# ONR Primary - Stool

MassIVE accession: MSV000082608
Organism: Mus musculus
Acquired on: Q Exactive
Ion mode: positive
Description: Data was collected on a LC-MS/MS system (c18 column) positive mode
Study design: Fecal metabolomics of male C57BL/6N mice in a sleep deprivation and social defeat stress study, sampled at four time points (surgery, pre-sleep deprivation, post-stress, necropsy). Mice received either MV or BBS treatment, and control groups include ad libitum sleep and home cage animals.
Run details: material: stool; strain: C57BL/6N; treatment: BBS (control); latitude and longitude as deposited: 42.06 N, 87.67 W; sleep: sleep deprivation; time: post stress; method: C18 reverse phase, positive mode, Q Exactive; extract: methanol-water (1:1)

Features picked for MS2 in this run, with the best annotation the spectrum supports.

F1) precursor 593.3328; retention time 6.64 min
Major [>50%]: 301.1541 [C17H21N2O3+],180.1019 [C10H14NO2+]
Moderate [10-50%]: 302.1568
Minor [<10%]: 273.1596 [C16H21N2O2+],181.1049
What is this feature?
Composition C33H45N4O6+; not identified further. Estimated probability 1.00.

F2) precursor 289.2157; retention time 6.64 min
Major [>50%]: 95.0855 [C7H11+],149.1322 [C11H17+],81.0700 [C6H9+],93.0698 [C7H9+],121.1014 [C9H13+]
Moderate [10-50%]: 107.0855 [C8H11+],67.0545 [C5H7+],135.1168 [C10H15+],273.1847 [C18H25O2+ (loss of CH4)],227.1795 [C17H23+ (loss of C2H6O2)],163.1483 [C12H19+],105.0698 [C8H9+],119.0857 [C9H11+],175.1466,149.0960 [C10H13O+],133.1011 [C10H13+],79.0545 [C6H7+],147.1168 [C11H15+],171.1173 [C13H15+],173.1333 [C13H17+],150.0810,83.0854 [C6H11+]
What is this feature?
Composition C19H29O2+; not identified further. Estimated probability 0.99.

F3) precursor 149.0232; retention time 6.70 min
Major [>50%]: 149.0234 [C8H5O3+ precursor]
Moderate [10-50%]: 121.0284 [C7H5O2+ (loss of CO)]
Minor [<10%]: 93.0699,65.0389 [C5H5+ (loss of C3O3)],121.1011,93.0335 [C6H5O+ (loss of C2O2)],107.0856,111.0438,81.0699,79.0545,98.0361,130.0289
Annotation?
Composition C8H5O3+; not identified further. Estimated probability 1.00.

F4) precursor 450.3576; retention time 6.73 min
Major [>50%]: 85.0284 [C4H5O2+]
Moderate [10-50%]: 450.3585 [C27H48NO4+ precursor],81.0700 [C6H9+],60.0812 [C3H10N+],95.0855 [C7H11+],67.0546 [C5H7+]
Minor [<10%]: 109.1013 [C8H13+],244.2367,69.0702,214.2394,252.8585,137.8246
What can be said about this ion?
Composition C27H48NO4+; not identified further. Estimated probability 1.00.

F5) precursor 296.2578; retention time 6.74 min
Major [>50%]: 278.2476 [C18H32NO+ (loss of H2O)]
Moderate [10-50%]: 232.9286,110.0598 [C6H8NO+],71.0858 [C5H11+],69.0703 [C5H9+],250.9392
Minor [<10%]: 95.0855 [C7H11+],81.0700 [C6H9+],67.0545 [C5H7+],97.1011 [C7H13+],99.0805 [C6H11O+],83.0855 [C6H11+],250.2528 [C17H32N+ (loss of CH2O2)],279.2300,109.1015,121.1016,278.2229,57.0702,107.0856,55.0546,296.2591 [C18H34NO2+ precursor],125.0966
Identity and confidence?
Composition C18H34NO2+; not identified further. Estimated probability 0.99.
